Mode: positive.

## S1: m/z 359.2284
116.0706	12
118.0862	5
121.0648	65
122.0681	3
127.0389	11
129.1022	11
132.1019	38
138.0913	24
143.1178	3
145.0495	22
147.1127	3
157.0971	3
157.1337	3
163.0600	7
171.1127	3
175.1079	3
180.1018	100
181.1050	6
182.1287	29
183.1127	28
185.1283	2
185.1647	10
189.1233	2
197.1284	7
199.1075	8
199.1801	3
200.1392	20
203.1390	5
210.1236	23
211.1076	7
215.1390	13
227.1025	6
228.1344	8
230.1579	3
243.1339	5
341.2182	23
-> Likely formula C16H30N4O5 ([M+H]+, ion C16H31N4O5+). RT = 1.7 min.
Peak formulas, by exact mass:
- 116.0706: C5H10NO2+
- 118.0862: C5H12NO2+
- 121.0648: C8H9O+
- 127.0389: C6H7O3+
- 129.1022: C6H13N2O+
- 132.1019: C6H14NO2+
- 138.0913: C8H12NO+
- 145.0495: C6H9O4+
- 163.0600: C6H11O5+ (loss of C10H20N4)
- 180.1018: C10H14NO2+ (loss of C6H17N3O3)
- 182.1287: C9H16N3O+ (loss of C7H15NO4)
- 183.1127: C9H15N2O2+ (loss of C7H16N2O3)
- 185.1647: C10H21N2O+ (loss of C6H10N2O4)
- 197.1284: C10H17N2O2+ (loss of C6H14N2O3)
- 199.1075: C9H15N2O3+ (loss of C7H16N2O2)
- 200.1392: C9H18N3O2+ (loss of C7H13NO3)
- 203.1390: C9H19N2O3+ (loss of C7H12N2O2)
- 210.1236: C10H16N3O2+ (loss of C6H15NO3)
- 211.1076: C10H15N2O3+ (loss of C6H16N2O2)
- 215.1390: C10H19N2O3+ (loss of C6H12N2O2)
- 227.1025: C10H15N2O4+ (loss of C6H16N2O)
- 228.1344: C10H18N3O3+ (loss of C6H13NO2)
- 243.1339: C11H19N2O4+ (loss of C5H12N2O)
- 341.2182: C16H29N4O4+ (loss of H2O)

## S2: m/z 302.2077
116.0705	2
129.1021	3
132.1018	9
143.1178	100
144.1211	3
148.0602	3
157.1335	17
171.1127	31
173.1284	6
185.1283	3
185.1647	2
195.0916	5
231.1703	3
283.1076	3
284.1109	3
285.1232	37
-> Likely formula C14H27N3O4 ([M+H]+, ion C14H28N3O4+). RT = 1.8 min.
Peak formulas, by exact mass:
- 132.1018: C6H14NO2+ (loss of C8H14N2O2)
- 143.1178: C7H15N2O+ (loss of C7H13NO3)
- 157.1335: C8H17N2O+ (loss of C6H11NO3)
- 171.1127: C8H15N2O2+ (loss of C6H13NO2)
- 173.1284: C8H17N2O2+ (loss of C6H11NO2)

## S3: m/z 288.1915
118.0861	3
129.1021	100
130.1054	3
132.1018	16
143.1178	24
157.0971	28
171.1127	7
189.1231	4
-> Likely formula C13H25N3O4 ([M+H]+, ion C13H26N3O4+). RT = 1.9 min.
Peak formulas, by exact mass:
- 129.1021: C6H13N2O+ (loss of C7H13NO3)
- 132.1018: C6H14NO2+ (loss of C7H12N2O2)
- 143.1178: C7H15N2O+ (loss of C6H11NO3)
- 157.0971: C7H13N2O2+ (loss of C6H13NO2)
- 171.1127: C8H15N2O2+ (loss of C5H11NO2)
- 189.1231: C8H17N2O3+ (loss of C5H9NO)

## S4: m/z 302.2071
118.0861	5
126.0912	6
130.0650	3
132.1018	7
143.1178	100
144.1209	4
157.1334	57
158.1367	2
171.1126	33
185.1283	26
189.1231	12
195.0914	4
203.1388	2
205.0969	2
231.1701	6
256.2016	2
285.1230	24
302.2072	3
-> Likely formula C14H27N3O4 ([M+H]+, ion C14H28N3O4+). RT = 1.9 min.
Peak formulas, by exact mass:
- 118.0861: C5H12NO2+ (loss of C9H16N2O2)
- 126.0912: C7H12NO+ (loss of C7H16N2O3)
- 132.1018: C6H14NO2+ (loss of C8H14N2O2)
- 143.1178: C7H15N2O+ (loss of C7H13NO3)
- 157.1334: C8H17N2O+ (loss of C6H11NO3)
- 171.1126: C8H15N2O2+ (loss of C6H13NO2)
- 185.1283: C9H17N2O2+ (loss of C5H11NO2)
- 189.1231: C8H17N2O3+ (loss of C6H11NO)
- 231.1701: C11H23N2O3+ (loss of C3H5NO)
- 302.2072: C14H28N3O4+ precursor

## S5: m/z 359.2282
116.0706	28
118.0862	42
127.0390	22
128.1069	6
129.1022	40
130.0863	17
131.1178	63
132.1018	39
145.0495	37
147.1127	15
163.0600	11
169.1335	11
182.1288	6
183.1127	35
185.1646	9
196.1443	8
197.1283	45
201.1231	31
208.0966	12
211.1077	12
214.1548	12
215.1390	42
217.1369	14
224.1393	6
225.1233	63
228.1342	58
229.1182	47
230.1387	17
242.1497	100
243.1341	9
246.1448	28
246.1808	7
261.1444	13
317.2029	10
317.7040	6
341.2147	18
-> Likely formula C16H30N4O5 ([M+H]+, ion C16H31N4O5+). RT = 1.9 min.
Peak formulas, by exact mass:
- 116.0706: C5H10NO2+
- 118.0862: C5H12NO2+
- 127.0390: C6H7O3+
- 128.1069: C7H14NO+
- 129.1022: C6H13N2O+
- 130.0863: C6H12NO2+
- 131.1178: C6H15N2O+
- 132.1018: C6H14NO2+
- 145.0495: C6H9O4+
- 147.1127: C6H15N2O2+
- 163.0600: C6H11O5+ (loss of C10H20N4)
- 169.1335: C9H17N2O+ (loss of C7H14N2O4)
- 182.1288: C9H16N3O+ (loss of C7H15NO4)
- 183.1127: C9H15N2O2+ (loss of C7H16N2O3)
- 185.1646: C10H21N2O+ (loss of C6H10N2O4)
- 196.1443: C10H18N3O+ (loss of C6H13NO4)
- 197.1283: C10H17N2O2+ (loss of C6H14N2O3)
- 201.1231: C9H17N2O3+ (loss of C7H14N2O2)
- 211.1077: C10H15N2O3+ (loss of C6H16N2O2)
- 214.1548: C10H20N3O2+ (loss of C6H11NO3)
- 215.1390: C10H19N2O3+ (loss of C6H12N2O2)
- 224.1393: C11H18N3O2+ (loss of C5H13NO3)
- 225.1233: C11H17N2O3+ (loss of C5H14N2O2)
- 228.1342: C10H18N3O3+ (loss of C6H13NO2)
- 229.1182: C10H17N2O4+ (loss of C6H14N2O)
- 242.1497: C11H20N3O3+ (loss of C5H11NO2)
- 243.1341: C11H19N2O4+ (loss of C5H12N2O)
- 246.1448: C10H20N3O4+ (loss of C6H11NO)
- 246.1808: C11H24N3O3+ (loss of C5H7NO2)
- 261.1444: C11H21N2O5+ (loss of C5H10N2)

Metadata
Acquired on: Q Exactive
This injection: run type: pooled QC; method: C18 reversed phase, positive mode DDA, Q Exactive
Title: 100 actinobacteria strains in ISP-2 media
Keywords: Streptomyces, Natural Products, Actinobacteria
